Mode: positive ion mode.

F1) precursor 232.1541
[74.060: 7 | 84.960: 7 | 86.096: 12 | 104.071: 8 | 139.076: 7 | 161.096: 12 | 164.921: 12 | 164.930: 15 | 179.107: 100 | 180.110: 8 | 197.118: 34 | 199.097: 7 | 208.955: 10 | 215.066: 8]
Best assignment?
Likely formula C11H18O4 ([M+NH4]+, ion C11H22NO4+). It comes off at 109 s.
Peak formulas, by exact mass: 139.076 C8H11O2+ (loss of C3H11NO2); 161.096 C11H13O+ (loss of H9NO3); 179.107 C11H15O2+ (loss of 2 H2O + NH3); 197.118 C11H17O3+ (loss of H2O + NH3)

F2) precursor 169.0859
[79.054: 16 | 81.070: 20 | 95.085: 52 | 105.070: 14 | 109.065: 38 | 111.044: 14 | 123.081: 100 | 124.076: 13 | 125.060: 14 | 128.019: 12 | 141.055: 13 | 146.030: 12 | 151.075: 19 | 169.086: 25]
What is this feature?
Ion formula C9H13O3+; adduct and structure open. It comes off at 100 s.
Peak formulas, by exact mass: 79.054 C6H7+ (loss of C3H6O3); 81.070 C6H9+ (loss of C3H4O3); 95.085 C7H11+ (loss of C2H2O3); 105.070 C8H9+ (loss of CH2O2 + H2O); 109.065 C7H9O+ (loss of C2H4O2); 111.044 C6H7O2+ (loss of C3H6O); 123.081 C8H11O+ (loss of CH2O2); 125.060 C7H9O2+ (loss of C2H4O); 141.055 C7H9O3+ (loss of C2H4); 151.075 C9H11O2+ (loss of H2O); 169.086 C9H13O3+ precursor

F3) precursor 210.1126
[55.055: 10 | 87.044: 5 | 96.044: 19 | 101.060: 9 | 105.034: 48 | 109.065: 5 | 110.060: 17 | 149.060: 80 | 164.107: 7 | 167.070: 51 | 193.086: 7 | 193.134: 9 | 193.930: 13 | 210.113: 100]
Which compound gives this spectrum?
Ion formula C11H16NO3+; adduct and structure open. It comes off at 103 s.
Peak formulas, by exact mass: 55.055 C4H7+; 87.044 C4H7O2+; 96.044 C5H6NO+; 101.060 C5H9O2+; 105.034 C7H5O+; 109.065 C7H9O+; 110.060 C6H8NO+; 149.060 C9H9O2+ (loss of C2H7NO); 164.107 C10H14NO+ (loss of CH2O2); 167.070 C9H11O3+ (loss of C2H5N); 193.086 C11H13O3+ (loss of NH3); 210.113 C11H16NO3+ precursor

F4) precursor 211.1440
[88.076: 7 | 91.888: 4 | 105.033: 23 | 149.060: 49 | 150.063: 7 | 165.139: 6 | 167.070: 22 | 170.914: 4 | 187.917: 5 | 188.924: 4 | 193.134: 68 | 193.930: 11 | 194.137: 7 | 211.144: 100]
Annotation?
Ion formula C11H19N2O2+; adduct and structure open. It comes off at 106 s.
Peak formulas, by exact mass: 88.076 C4H10NO+; 105.033 C7H5O+; 165.139 C10H17N2+ (loss of CH2O2); 193.134 C11H17N2O+ (loss of H2O); 211.144 C11H19N2O2+ precursor

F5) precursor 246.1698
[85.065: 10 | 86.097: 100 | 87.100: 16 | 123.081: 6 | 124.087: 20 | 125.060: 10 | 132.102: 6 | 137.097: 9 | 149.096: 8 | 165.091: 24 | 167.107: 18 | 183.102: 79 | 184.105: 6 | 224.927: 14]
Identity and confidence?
Ion formula C12H24NO4+; adduct and structure open. It comes off at 97 s.
Peak formulas, by exact mass: 85.065 C5H9O+; 86.097 C5H12N+; 123.081 C8H11O+; 125.060 C7H9O2+; 132.102 C6H14NO2+; 137.097 C9H13O+; 149.096 C10H13O+ (loss of C2H11NO3); 165.091 C10H13O2+ (loss of C2H11NO2); 167.107 C10H15O2+ (loss of C2H9NO2); 183.102 C10H15O3+ (loss of C2H9NO)

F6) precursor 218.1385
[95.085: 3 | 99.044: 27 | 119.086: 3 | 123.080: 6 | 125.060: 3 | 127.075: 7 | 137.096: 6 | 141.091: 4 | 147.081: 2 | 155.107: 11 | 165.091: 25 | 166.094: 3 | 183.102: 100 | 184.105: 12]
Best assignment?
Likely formula C10H16O4 ([M+NH4]+, ion C10H20NO4+). It comes off at 107 s.
Possible structures for C10H16O4 [M+NH4]+ (probability): 0.18 6,9-dioxo-decanoic acid, CC(=O)CCC(=O)CCCCC(=O)O; 0.82 something else
Peak formulas, by exact mass: 99.044 C5H7O2+; 123.080 C8H11O+ (loss of C2H9NO3); 127.075 C7H11O2+ (loss of C3H9NO2); 137.096 C9H13O+ (loss of CH7NO3); 141.091 C8H13O2+ (loss of C2H7NO2); 155.107 C9H15O2+ (loss of CH5NO2); 165.091 C10H13O2+ (loss of 2 H2O + NH3); 183.102 C10H15O3+ (loss of H2O + NH3)

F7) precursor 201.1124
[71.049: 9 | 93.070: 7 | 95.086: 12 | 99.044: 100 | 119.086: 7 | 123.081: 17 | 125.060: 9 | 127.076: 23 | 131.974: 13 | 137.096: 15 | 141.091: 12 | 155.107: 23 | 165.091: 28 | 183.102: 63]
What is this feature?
Ion formula C10H17O4+; adduct and structure open. It comes off at 94 s.
Peak formulas, by exact mass: 71.049 C4H7O+; 93.070 C7H9+; 95.086 C7H11+; 99.044 C5H7O2+; 119.086 C9H11+ (loss of CH6O4); 123.081 C8H11O+ (loss of C2H6O3); 125.060 C7H9O2+ (loss of C3H8O2); 127.076 C7H11O2+ (loss of C3H6O2); 137.096 C9H13O+ (loss of CH2O2 + H2O); 141.091 C8H13O2+ (loss of C2H4O2); 155.107 C9H15O2+ (loss of CH2O2); 165.091 C10H13O2+ (loss of 2 H2O); 183.102 C10H15O3+ (loss of H2O)

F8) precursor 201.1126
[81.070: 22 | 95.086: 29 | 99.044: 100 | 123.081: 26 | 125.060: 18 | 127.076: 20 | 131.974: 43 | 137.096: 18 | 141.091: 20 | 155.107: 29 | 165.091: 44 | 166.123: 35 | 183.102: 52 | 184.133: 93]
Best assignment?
Ion formula C10H17O4+; adduct and structure open. It comes off at 115 s.
Peak formulas, by exact mass: 81.070 C6H9+; 95.086 C7H11+; 99.044 C5H7O2+; 123.081 C8H11O+ (loss of C2H6O3); 125.060 C7H9O2+ (loss of C3H8O2); 127.076 C7H11O2+ (loss of C3H6O2); 137.096 C9H13O+ (loss of CH2O2 + H2O); 141.091 C8H13O2+ (loss of C2H4O2); 155.107 C9H15O2+ (loss of CH2O2); 165.091 C10H13O2+ (loss of 2 H2O); 183.102 C10H15O3+ (loss of H2O)

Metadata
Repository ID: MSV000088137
